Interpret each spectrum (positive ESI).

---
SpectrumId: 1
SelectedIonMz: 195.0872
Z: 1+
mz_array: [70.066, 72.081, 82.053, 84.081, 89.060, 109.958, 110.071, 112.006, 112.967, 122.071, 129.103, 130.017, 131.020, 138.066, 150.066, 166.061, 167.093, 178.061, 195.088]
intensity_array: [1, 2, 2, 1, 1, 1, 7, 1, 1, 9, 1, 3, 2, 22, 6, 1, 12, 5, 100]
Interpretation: Ion formula C8H11N4O2+; adduct and structure open. Confidence 1.00. RT 0.6 min.
Peak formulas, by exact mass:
84.081: C5H10N+
110.071: C5H8N3+ (C3H3NO2 lost)
122.071: C6H8N3+ (C2H3NO2 lost)
138.066: C6H8N3O+ (C2H3NO lost)
150.066: C7H8N3O+ (CH3NO lost)
166.061: C7H8N3O2+ (CH3N lost)
167.093: C7H11N4O+ (CO lost)
178.061: C8H8N3O2+ (NH3 lost)
195.088: precursor

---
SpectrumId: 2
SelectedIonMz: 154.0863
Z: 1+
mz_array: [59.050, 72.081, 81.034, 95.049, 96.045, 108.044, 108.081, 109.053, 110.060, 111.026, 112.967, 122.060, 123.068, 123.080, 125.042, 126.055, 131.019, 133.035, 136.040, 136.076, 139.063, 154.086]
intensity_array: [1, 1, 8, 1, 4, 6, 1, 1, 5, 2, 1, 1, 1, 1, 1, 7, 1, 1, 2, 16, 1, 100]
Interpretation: Ion formula C8H12NO2+; adduct and structure open. Confidence 0.99. RT 0.6 min.
Ranked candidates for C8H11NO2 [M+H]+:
4-(2-hydroxyethylamino)phenol, OCCNc1ccc(O)cc1 (20%)
3-(furan-2-ylmethylideneamino)propan-1-ol, OCCCN=Cc1ccco1 (10%)
none of these (70%)
Peak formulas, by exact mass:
81.034: C5H5O+ (C3H7NO lost)
95.049: C6H7O+ (C2H5NO lost)
96.045: C5H6NO+ (C3H6O lost)
108.044: C6H6NO+ (C2H6O lost)
108.081: C7H10N+ (CH2O2 lost)
110.060: C6H8NO+ (C2H4O lost)
122.060: C7H8NO+ (CH4O lost)
126.055: C6H8NO2+ (C2H4 lost)
136.076: C8H10NO+ (H2O lost)
154.086: precursor

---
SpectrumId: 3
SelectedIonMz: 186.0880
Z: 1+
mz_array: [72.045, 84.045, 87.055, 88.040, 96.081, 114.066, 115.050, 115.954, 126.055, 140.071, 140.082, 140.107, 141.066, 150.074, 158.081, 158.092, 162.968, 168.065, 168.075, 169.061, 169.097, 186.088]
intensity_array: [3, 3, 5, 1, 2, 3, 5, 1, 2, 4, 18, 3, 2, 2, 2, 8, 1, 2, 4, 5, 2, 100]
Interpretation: Ion formula C7H12N3O3+; adduct and structure open. Confidence 0.97. RT 0.7 min.
Peak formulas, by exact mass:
72.045: C3H6NO+
84.045: C4H6NO+
87.055: C3H7N2O+ (C4H5NO2 lost)
88.040: C3H6NO2+ (C4H6N2O lost)
96.081: C6H10N+ (CH2N2O3 lost)
114.066: C4H8N3O+ (C3H4O2 lost)
115.050: C4H7N2O2+ (C3H5NO lost)
126.055: C6H8NO2+ (CH4N2O lost)
140.082: C6H10N3O+ (CH2O2 lost)
141.066: C6H9N2O2+ (CH3NO lost)
158.092: C6H12N3O2+ (CO lost)
169.061: C7H9N2O3+ (NH3 lost)
186.088: precursor

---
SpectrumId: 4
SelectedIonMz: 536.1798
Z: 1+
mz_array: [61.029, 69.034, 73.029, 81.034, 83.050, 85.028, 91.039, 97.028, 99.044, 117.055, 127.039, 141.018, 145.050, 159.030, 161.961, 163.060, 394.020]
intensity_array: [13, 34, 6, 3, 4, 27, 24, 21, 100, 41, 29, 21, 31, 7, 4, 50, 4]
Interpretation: C18H34NO17+; most likely C18H30O17 as [M+NH4]+. No structure assigned. Confidence 0.99. RT 0.7 min.
Peak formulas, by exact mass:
61.029: C2H5O2+
69.034: C4H5O+
73.029: C3H5O2+
83.050: C5H7O+
85.028: C4H5O2+
91.039: C3H7O3+
97.028: C5H5O2+
99.044: C5H7O2+
117.055: C5H9O3+
127.039: C6H7O3+
141.018: C6H5O4+
145.050: C6H9O4+
159.030: C6H7O5+
163.060: C6H11O5+

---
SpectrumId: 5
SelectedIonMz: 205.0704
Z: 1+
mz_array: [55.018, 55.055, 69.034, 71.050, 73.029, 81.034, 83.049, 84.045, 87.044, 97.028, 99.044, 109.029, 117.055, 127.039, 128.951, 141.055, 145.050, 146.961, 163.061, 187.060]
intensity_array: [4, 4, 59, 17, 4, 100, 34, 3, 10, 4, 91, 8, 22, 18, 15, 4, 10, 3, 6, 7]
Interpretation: C8H13O6+; most likely C8H12O6 as [M+H]+. No structure assigned. Confidence 0.86. RT 0.8 min.
Peak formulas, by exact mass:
55.018: C3H3O+
55.055: C4H7+
69.034: C4H5O+
71.050: C4H7O+
73.029: C3H5O2+
81.034: C5H5O+
83.049: C5H7O+
87.044: C4H7O2+
97.028: C5H5O2+
99.044: C5H7O2+
109.029: C6H5O2+ (C2H8O4 lost)
117.055: C5H9O3+ (C3H4O3 lost)
127.039: C6H7O3+ (C2H6O3 lost)
145.050: C6H9O4+ (C2H4O2 lost)
163.061: C6H11O5+ (C2H2O lost)
187.060: C8H11O5+ (H2O lost)

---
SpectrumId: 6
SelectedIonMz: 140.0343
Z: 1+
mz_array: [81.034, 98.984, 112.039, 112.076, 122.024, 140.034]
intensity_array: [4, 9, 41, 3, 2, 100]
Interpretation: C6H6NO3+; most likely C6H5NO3 as [M+H]+. No structure assigned. Confidence 0.93. RT 0.9 min.
Ranked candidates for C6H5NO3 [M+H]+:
5-Hydroxypicolinic acid, O=C(O)c1ccc(O)cn1 (7%)
3-hydroxypicolinic acid, O=C(O)c1ncccc1O (4%)
3-hydroxy-4-oxo-1H-pyridine-2-carbaldehyde, O=Cc1[nH]ccc(=O)c1O (3%)
none of these (86%)
Peak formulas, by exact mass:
81.034: C5H5O+ (CHNO2 lost)
112.039: C5H6NO2+ (CO lost)
122.024: C6H4NO2+ (H2O lost)
140.034: precursor

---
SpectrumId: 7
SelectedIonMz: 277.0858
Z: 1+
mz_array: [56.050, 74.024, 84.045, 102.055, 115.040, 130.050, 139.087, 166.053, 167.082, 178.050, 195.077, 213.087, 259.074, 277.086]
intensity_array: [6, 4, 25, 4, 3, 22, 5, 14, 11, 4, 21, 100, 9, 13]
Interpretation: Ion formula C10H17N2O5S+; adduct and structure open. Confidence 1.00. RT 0.9 min.
Peak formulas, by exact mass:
56.050: C3H6N+
84.045: C4H6NO+
102.055: C4H8NO2+
130.050: C5H8NO3+
139.087: C7H11N2O+
166.053: C5H12NO3S+
167.082: C8H11N2O2+
195.077: C9H11N2O3+ (CH6O2S lost)
213.087: C9H13N2O4+ (CH4OS lost)
259.074: C10H15N2O4S+ (H2O lost)
277.086: precursor

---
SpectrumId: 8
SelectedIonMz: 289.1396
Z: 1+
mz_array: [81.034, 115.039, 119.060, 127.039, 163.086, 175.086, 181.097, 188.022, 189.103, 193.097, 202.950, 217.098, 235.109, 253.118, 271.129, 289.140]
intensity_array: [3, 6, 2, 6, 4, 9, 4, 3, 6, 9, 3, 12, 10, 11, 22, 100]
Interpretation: C12H21N2O6+; most likely C12H20N2O6 as [M+H]+. No structure assigned. Confidence 0.96. RT 0.9 min.
Ranked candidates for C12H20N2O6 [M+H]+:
4-[6-(2,3,4-trihydroxybutyl)pyrazin-2-yl]butane-1,2,3-triol, OCC(O)C(O)Cc1cncc(CC(O)C(O)CO)n1 (13%)
1-[5-(3,4-dihydroxybutyl)pyrazin-2-yl]butane-1,2,3,4-tetrol, OCC(O)CCc1cnc(C(O)C(O)C(O)CO)cn1 (9%)
4-[5-(2,3,4-trihydroxybutyl)pyrazin-2-yl]butane-1,2,3-triol, OCC(O)C(O)Cc1cnc(CC(O)C(O)CO)cn1 (in silico) (6%)
1-[5-(4,4-dihydroxybutyl)pyrazin-2-yl]butane-1,2,3,4-tetrol, OCC(O)C(O)C(O)c1cnc(CCCC(O)O)cn1 (3%)
none of these (69%)
Peak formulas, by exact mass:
81.034: C5H5O+
115.039: C5H7O3+
119.060: C7H7N2+
127.039: C6H7O3+
163.086: C9H11N2O+
175.086: C10H11N2O+
181.097: C9H13N2O2+
189.103: C11H13N2O+
193.097: C10H13N2O2+ (C2H8O4 lost)
217.098: C12H13N2O2+ (H8O4 lost)
253.118: C12H17N2O4+ (2 H2O lost)
271.129: C12H19N2O5+ (H2O lost)
289.140: precursor

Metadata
Listed for the study as a whole: 1206781|Paenibacillus alvei, 1406|Paenibacillus polymyxa, 1087481|Paenibacillus peoriae
MS platform: Q Exactive
Study design: Three Paenibacillus species were grown in spent coffee grounds and sampled over an 8-day incubation. Uninoculated coffee grounds and culture medium blanks serve as controls to see how each bacterium changes the coffee metabolome.
Method: C18 positive mode Q Exactive
Treatment: uninoculated control
Material: spent coffee grounds
Time: 2 days
Extract: methanol-water 1:1
Dataset: Paenibacillus in spent coffee grounds
